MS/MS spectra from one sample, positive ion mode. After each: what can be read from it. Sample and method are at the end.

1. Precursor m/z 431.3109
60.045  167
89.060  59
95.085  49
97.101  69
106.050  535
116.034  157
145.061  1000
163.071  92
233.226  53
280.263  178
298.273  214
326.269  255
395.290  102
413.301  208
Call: Likely formula C22H42N2O6 ([M+H]+, ion C22H43N2O6+). Class: Carboxylic acids and derivatives. RT 4.3 min.
Chance of each structure for C22H42N2O6 [M+H]+: N-3-hydroxy-13-methyl-hexadecanoyl glycyl-serine, CC(C)CCCCCCCCCCCC(O)CC(=O)NCC(=O)NC(CO)C(=O)O, p=30% | CCCCCCCCCCCCCCC(O)CC(=O)NCC(=O)NC(CO)C(=O)O (in silico), p=3% | CCCC(C)CCCCCCCCCC(O)CC(=O)NCC(=O)NC(CO)C(=O)O, p=3% | other, p=64%

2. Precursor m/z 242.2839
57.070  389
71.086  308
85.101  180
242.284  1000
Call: Composition C16H36N+; not identified further. Class: Organonitrogen compounds. RT 4.4 min.

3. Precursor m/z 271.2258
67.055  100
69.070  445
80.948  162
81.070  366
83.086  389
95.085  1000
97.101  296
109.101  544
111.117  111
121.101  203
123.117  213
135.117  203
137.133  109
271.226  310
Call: Composition C16H31O3+; not identified further. RT 4.3 min.

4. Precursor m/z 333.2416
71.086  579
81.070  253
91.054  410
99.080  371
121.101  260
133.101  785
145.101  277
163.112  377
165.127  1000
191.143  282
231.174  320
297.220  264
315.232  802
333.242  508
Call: Peaks explained: 315.232 C21H31O2+, 165.127 C11H17O+, 133.101 C10H13+, 71.086 C5H11+. Composition C21H33O3+; not identified further. RT 4.5 min.

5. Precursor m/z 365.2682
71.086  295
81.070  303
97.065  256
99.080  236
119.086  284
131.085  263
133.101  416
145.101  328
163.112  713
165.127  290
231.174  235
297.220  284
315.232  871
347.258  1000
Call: Composition C22H37O4+; not identified further. RT 4.4 min.

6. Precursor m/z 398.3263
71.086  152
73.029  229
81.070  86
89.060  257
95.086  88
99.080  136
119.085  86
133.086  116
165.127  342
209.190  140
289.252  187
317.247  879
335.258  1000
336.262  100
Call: Peaks explained: 335.258 C21H35O3+, 317.247 C21H33O2+, 165.127 C11H17O+. Likely formula C23H40O4 ([M+NH4]+, ion C23H44NO4+). RT 4.6 min.

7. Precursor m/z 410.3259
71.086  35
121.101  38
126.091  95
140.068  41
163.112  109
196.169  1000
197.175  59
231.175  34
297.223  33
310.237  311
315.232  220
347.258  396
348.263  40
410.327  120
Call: Assigned ions: 347.258 C22H35O3+, 315.232 C21H31O2+, 310.237 C18H32NO3+, 196.169 C12H22NO+, 163.112 C11H15O+, 126.091 C7H12NO+. Composition C24H44NO4+; not identified further. RT 4.4 min.

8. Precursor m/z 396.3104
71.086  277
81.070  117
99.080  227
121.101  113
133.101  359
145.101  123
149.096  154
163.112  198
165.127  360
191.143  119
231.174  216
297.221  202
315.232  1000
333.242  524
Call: Fragments: 333.242 C21H33O3+, 315.232 C21H31O2+, 165.127 C11H17O+, 133.101 C10H13+. Likely formula C23H38O4 ([M+NH4]+, ion C23H42NO4+). RT 4.5 min.

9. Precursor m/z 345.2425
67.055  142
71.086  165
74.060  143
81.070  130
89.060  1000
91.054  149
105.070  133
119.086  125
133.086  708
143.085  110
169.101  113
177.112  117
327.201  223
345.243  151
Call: Composition C22H33O3+; not identified further. RT 4.3 min.

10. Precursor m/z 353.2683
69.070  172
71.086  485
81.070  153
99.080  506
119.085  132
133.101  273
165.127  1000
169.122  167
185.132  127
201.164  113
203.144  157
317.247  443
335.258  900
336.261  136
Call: Likely formula C21H36O4 ([M+H]+, ion C21H37O4+). RT 4.6 min.

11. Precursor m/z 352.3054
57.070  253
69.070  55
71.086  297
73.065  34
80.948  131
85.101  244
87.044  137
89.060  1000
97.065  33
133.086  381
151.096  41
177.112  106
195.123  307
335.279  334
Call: Likely formula C18H38O5 ([M+NH4]+, ion C18H42NO5+). RT 4.4 min.
Chance of each structure for C18H38O5 [M+NH4]+: 2-[2-[2-(2-decoxyethoxy)ethoxy]ethoxy]ethanol, CCCCCCCCCCOCCOCCOCCOCCO, p=37% | 2-[2-[2-[2-(8-methylnonoxy)ethoxy]ethoxy]ethoxy]ethanol, CC(C)CCCCCCCOCCOCCOCCOCCO, p=5% | other, p=58%

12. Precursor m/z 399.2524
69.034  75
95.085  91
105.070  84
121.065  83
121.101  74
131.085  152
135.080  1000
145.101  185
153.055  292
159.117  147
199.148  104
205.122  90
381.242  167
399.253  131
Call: Composition C25H35O4+; not identified further. RT 4.5 min.

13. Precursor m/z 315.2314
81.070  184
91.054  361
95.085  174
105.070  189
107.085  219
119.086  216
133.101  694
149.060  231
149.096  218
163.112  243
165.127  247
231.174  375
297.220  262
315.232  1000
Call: Composition C21H31O2+; not identified further. RT 4.5 min.

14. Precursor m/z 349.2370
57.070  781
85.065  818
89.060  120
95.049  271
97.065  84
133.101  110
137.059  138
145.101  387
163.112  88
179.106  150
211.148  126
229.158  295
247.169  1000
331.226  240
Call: Composition C21H33O4+; not identified further. RT 4.6 min.

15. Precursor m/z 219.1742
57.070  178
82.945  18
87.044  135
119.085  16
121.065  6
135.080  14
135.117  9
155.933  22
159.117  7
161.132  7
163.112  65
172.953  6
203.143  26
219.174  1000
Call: Likely formula C15H22O ([M+H]+, ion C15H23O+). RT 4.6 min.
Chance of each structure: 3,5-Di-tert-butylbenzaldehyde, CC(C)(C)c1cc(C=O)cc(C(C)(C)C)c1 as [M+H]+, p=35% | 3,5-Di-tert-butyl-4-hydroxybenzyl alcohol, CC(C)(C)c1cc(CO)cc(C(C)(C)C)c1O as [M+H-H2O]+, p=8% | other, p=57%

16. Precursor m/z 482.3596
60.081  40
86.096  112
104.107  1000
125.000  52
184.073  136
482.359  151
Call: Lipid LPC O-16:0 (C24H52NO6P, [M+H]+), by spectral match. RT 4.4 min.

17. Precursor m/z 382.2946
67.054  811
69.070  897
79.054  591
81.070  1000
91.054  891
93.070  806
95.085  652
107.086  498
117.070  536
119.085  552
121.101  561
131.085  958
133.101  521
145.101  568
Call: Likely formula C22H36O4 ([M+NH4]+, ion C22H40NO4+). RT 4.4 min.

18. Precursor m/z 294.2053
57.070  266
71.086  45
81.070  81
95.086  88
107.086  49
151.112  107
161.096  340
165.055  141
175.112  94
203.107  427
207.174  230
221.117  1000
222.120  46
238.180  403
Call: Composition C17H28NO3+; not identified further. RT 4.5 min.

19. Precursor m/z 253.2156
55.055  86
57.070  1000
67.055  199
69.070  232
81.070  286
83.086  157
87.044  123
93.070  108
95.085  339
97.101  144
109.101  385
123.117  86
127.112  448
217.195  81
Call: Peaks explained: 127.112 C8H15O+, 109.101 C8H13+, 95.085 C7H11+, 81.070 C6H9+, 69.070 C5H9+, 57.070 C4H9+. Composition C16H29O2+; not identified further. RT 4.5 min.

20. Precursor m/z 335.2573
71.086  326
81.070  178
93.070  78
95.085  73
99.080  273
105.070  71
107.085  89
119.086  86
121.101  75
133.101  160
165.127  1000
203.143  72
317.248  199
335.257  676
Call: Assigned ions: 317.248 C21H33O2+, 165.127 C11H17O+, 133.101 C10H13+, 99.080 C6H11O+, 81.070 C6H9+, 71.086 C5H11+. Composition C21H35O3+; not identified further. RT 4.6 min.

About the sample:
Source given for the study: environmental samples
Mass spectrometer: Q Exactive
Preparation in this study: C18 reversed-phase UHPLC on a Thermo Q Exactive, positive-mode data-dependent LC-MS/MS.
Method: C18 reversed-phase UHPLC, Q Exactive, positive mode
Dataset: EMP 500 Metabolomics
